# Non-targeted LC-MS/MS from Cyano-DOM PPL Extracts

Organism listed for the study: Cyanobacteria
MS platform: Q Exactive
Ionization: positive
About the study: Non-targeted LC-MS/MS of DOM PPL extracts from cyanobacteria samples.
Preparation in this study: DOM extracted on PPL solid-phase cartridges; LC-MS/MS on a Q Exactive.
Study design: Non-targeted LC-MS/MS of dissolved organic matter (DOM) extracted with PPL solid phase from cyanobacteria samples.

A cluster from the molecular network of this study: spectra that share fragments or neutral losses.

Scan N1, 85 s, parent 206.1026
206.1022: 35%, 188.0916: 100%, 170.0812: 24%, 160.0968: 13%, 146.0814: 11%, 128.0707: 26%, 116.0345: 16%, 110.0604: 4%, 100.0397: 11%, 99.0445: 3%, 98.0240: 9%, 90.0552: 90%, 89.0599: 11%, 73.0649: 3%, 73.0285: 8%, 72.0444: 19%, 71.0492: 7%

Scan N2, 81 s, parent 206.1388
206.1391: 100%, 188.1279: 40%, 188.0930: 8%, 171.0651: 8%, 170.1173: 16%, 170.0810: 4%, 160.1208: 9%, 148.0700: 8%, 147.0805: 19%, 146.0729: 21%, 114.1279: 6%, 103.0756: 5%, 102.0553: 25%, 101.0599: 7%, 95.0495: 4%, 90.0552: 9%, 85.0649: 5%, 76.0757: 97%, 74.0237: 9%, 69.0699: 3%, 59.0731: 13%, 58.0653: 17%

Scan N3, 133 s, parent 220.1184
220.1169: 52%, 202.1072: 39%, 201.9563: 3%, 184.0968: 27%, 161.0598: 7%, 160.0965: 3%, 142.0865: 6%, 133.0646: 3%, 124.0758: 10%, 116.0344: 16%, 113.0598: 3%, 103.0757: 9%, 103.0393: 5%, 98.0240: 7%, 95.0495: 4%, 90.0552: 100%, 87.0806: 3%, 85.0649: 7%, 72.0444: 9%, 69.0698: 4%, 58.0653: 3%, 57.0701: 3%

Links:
N3 = N2 +O -H2 (13.9796)
N3 = N1 +CH2 (14.0158)

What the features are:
N2: The precursor loses H2O (water) to 188.1279. C9H19NO4, [M+H]+: Dexpanthenol or an isomer (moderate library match). CC(C)(CO)C(O)C(=O)NCCCO
N3: Losses: H2O (water) to 202.1072, H4O2 (two waters) to 184.0968. Putatively pantothenic acid (C9H17NO5, [M+H]+): CC(C)(CO)C(O)C(=O)NCCC(=O)O
N1: Likely formula C8H15NO5 ([M+H]+, ion C8H16NO5+). Likely class: Carboxylic acids and derivatives.
